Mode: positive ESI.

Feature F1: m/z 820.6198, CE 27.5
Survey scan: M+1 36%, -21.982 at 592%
# ++++ (over 60%)
146.982 [C2H5NaO4P+]	761.551 [C43H79NaO7P+ (loss of C3H9N)]	86.097 [C5H12N+]
# +++ (25 to 60%)
184.074	637.557	91.952	71.086 [C5H11+]	57.071 [C4H9+]	85.102 [C6H13+]	57.034 [C3H5O+]
# ++ (5 to 25%)
587.007	712.908	615.568
[M+Na]+ of PC O-38:3, C46H88NO7P. Another ion of the same compound would help confirm this. Elutes at 14.2 min.

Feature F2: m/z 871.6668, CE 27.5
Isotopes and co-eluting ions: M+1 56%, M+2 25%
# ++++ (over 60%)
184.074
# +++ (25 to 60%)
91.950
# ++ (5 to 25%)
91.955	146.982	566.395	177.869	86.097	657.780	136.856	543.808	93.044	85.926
No annotation. Elutes at 12.6 min.

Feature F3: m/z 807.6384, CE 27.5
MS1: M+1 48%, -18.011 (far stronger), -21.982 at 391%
# ++++ (over 60%)
184.074	624.577
# +++ (25 to 60%)
146.982 [C2H5NaO4P+]	86.097 [C5H12N+]
# ++ (5 to 25%)
748.558 [C42H80NNaO6P+ (loss of C3H9N)]	91.954	91.948	782.288	547.481	231.833	575.516	82.927	795.193	674.655	239.762
Ion formula C45H89N2NaO6P+; adduct and structure open. Class: Sphingolipids. Elutes at 13.8 min.

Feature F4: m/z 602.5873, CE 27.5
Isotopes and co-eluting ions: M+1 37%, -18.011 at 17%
# ++++ (over 60%)
264.269 [C18H34N+]
# ++ (5 to 25%)
236.238 [C16H30N+]	282.280 [C18H36NO+]	252.269 [C17H34N+]	91.951
# + (up to 5%)
95.086 [C7H11+]
Head-group and chain ions give ceramide: Cer 18:1;O2/22:1, C40H77NO3, [M+H-H2O]+. Double-bond positions are not determined. Elutes at 13.3 min.

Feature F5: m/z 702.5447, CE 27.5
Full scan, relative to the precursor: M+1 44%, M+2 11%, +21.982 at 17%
# ++++ (over 60%)
339.290 [C21H39O3+]
# ++ (5 to 25%)
364.263	266.285 [C18H36N+]	311.259 [C19H35O3+]	95.086 [C7H11+]	69.070 [C5H9+]	121.102 [C9H13+]	91.952	135.117 [C10H15+]	83.086 [C6H11+]	81.070 [C6H9+]	109.102 [C8H13+]	97.102 [C7H13+]	67.055 [C5H7+]
# + (up to 5%)
313.275 [C19H37O3+]	57.070 [C4H9+]
C39H77NO7P+; most likely C39H76NO7P as [M+H]+. No structure assigned. Class: Glycerophospholipids. Elutes at 12.3 min.

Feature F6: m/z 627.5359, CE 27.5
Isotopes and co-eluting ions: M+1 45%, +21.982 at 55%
# ++++ (over 60%)
339.290 [C21H39O3+]	95.086 [C7H11+]	81.070 [C6H9+]
# +++ (25 to 60%)
121.102 [C9H13+]	107.086 [C8H11+]	109.102 [C8H13+]	67.055 [C5H7+]	93.070 [C7H9+]	135.117 [C10H15+]	69.070 [C5H9+]	83.086 [C6H11+]	97.102 [C7H13+]	91.952
# ++ (5 to 25%)
627.531 [precursor]	57.070 [C4H9+]	271.243 [C20H31+]	79.055 [C6H7+]	105.070 [C8H9+]	111.117 [C8H15+]	55.055 [C4H7+]	123.118 [C9H15+]	71.086 [C5H11+]	265.253 [C18H33O+]	149.133 [C11H17+]	131.086 [C10H11+]	91.055 [C7H7+]	205.196 [C15H25+]	97.065 [C6H9O+]	173.133 [C13H17+]	133.102 [C10H13+]	145.102 [C11H13+]	247.243 [C18H31+]	119.086 [C9H11+]	507.252	187.149 [C14H19+]	85.102 [C6H13+]
C41H71O4+; most likely C41H72O5 as [M+H-H2O]+. No structure assigned. Class: Glycerolipids. Elutes at 14.0 min.

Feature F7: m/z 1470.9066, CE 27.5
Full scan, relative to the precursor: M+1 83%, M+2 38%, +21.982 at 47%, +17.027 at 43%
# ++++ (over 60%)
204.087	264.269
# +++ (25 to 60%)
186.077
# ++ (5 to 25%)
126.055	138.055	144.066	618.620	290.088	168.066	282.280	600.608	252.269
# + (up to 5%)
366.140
No annotation. Elutes at 13.9 min.

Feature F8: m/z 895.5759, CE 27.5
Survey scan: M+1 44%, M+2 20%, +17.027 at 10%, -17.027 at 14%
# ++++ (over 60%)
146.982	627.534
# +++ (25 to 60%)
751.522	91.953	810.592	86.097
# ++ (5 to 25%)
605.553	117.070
No confident match or formula. Elutes at 13.2 min.

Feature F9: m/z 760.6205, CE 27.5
# ++++ (over 60%)
184.074 [C5H15NO4P+]
# + (up to 5%)
86.097 [C5H12N+]
[M+H]+ of PC O-35:1, C43H86NO7P. Elutes at 13.3 min.

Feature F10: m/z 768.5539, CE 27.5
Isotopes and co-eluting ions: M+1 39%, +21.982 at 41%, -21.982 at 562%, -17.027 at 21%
# ++++ (over 60%)
164.009 [C2H8NNaO4P+]	120.967
# +++ (25 to 60%)
627.533 [C39H72NaO4+]	184.074	91.950	605.551
# ++ (5 to 25%)
725.511 [C39H75NaO8P+ (loss of C2H5N)]	526.224	441.241 [C21H39NaO6P+]	603.065	656.309
# + (up to 5%)
162.080	86.097 [C5H12N+]	237.897
Ion formula C41H80NNaO8P+; adduct and structure open. Elutes at 13.4 min.

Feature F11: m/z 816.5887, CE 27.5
# ++++ (over 60%)
184.074
# +++ (25 to 60%)
185.078	186.078	675.535
# ++ (5 to 25%)
146.982 [C2H5NaO4P+]	164.009 [C2H8NNaO4P+]	86.097 [C5H12N+]	120.967	757.513 [C43H75NaO7P+ (loss of C3H9N)]	91.951	187.082	653.550	633.519
Ion formula C46H84NNaO7P+; adduct and structure open. Class: Glycerophospholipids. Another ion of the same compound would help confirm this. Elutes at 12.2 min.

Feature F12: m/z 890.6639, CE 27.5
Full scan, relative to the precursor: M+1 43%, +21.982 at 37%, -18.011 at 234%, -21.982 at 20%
# ++++ (over 60%)
184.074 [C5H15NO4P+]
# ++ (5 to 25%)
91.952	86.097 [C5H12N+]	146.982
[M+H]+ of PC 44:6, C52H92NO8P. Elutes at 13.5 min.

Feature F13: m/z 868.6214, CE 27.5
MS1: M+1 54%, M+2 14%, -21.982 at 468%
# ++++ (over 60%)
184.074
# +++ (25 to 60%)
146.982 [C2H5NaO4P+]	685.549	86.097 [C5H12N+]
# ++ (5 to 25%)
809.544 [C47H79NaO7P+ (loss of C3H9N)]	91.949	185.078	91.955	335.333 [C23H43O+]	138.969	134.026	111.964
Ion formula C50H88NNaO7P+; adduct and structure open. Class: Glycerophospholipids. Another ion of the same compound would help confirm this. Elutes at 13.8 min.

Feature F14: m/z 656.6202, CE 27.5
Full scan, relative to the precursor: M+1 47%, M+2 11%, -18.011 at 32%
# ++++ (over 60%)
282.280 [C18H36NO+]	60.045 [C2H6NO+]
# +++ (25 to 60%)
264.270 [C18H34N+]	638.610 [C40H80NO4+ (loss of H2O)]	300.290 [C18H38NO2+]
# ++ (5 to 25%)
265.253 [C18H33O+]	620.592	91.954	252.269 [C17H34N+]	95.086 [C7H11+]	86.060 [C4H8NO+]	270.280 [C17H36NO+]
# + (up to 5%)
437.410	97.102 [C7H13+]	106.940	57.070 [C4H9+]
Ion formula C40H82NO5+; adduct and structure open. Elutes at 14.2 min.

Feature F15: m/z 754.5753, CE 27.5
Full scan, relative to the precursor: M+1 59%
# ++++ (over 60%)
363.290 [C23H39O3+]	91.952
# +++ (25 to 60%)
184.074 [C5H15NO4P+]	392.294	391.321 [C25H43O3+]	95.086 [C7H11+]
# ++ (5 to 25%)
81.070 [C6H9+]	364.258	93.070 [C7H9+]	109.101 [C8H13+]	67.055 [C5H7+]	57.070 [C4H9+]	704.288	69.070 [C5H9+]	57.034 [C3H5O+]	146.982	57.929
Ion formula C43H81NO7P+; adduct and structure open. Class: Glycerophospholipids. Elutes at 13.3 min.

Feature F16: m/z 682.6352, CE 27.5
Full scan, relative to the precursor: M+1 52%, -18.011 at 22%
# ++++ (over 60%)
282.280 [C18H36NO+]	60.045 [C2H6NO+]
# +++ (25 to 60%)
664.626 [C42H82NO4+ (loss of H2O)]	300.290 [C18H38NO2+]	264.269 [C18H34N+]
# ++ (5 to 25%)
646.618 [C42H80NO3+ (loss of 2 H2O)]	265.253 [C18H33O+]	91.950	252.269 [C17H34N+]	95.086 [C7H11+]	81.070 [C6H9+]	424.382 [C26H50NO3+]
# + (up to 5%)
628.604 [C42H78NO2+ (loss of 3 H2O)]	97.101 [C7H13+]	109.101 [C8H13+]	318.300 [C18H40NO3+]
C42H84NO5+; most likely C42H83NO5 as [M+H]+. No structure assigned. Class: Sphingolipids. Elutes at 13.9 min.

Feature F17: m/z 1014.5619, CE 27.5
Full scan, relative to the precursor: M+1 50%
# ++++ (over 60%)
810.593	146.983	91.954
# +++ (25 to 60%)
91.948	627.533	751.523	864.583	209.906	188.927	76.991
Unknown. Elutes at 13.6 min.

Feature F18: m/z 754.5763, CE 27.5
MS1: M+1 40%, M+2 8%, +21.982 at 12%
# ++++ (over 60%)
184.074 [C5H15NO4P+]	363.291 [C23H39O3+]	91.951
# +++ (25 to 60%)
81.070 [C6H9+]	121.101 [C9H13+]	392.294
# ++ (5 to 25%)
67.055 [C5H7+]	189.073	515.577	227.099	302.784	294.316 [C20H40N+]	206.068	178.026 [C5H9NO4P+]	93.070 [C7H9+]	183.203	123.059
Ion formula C43H81NO7P+; adduct and structure open. Elutes at 13.7 min.

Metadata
Sample origin: Mus musculus
Mass spectrometer: Thermo Q Exactive Orbitrap
Medium: linoleic acid-enriched diet
Material: blood plasma
Treatment: dimethyl fumarate
Run details: diet: LA; chromatography: Reversed phase; Thermo Acclaim C30 (150 x 2.1mm,3um); sample source: Plasma
Data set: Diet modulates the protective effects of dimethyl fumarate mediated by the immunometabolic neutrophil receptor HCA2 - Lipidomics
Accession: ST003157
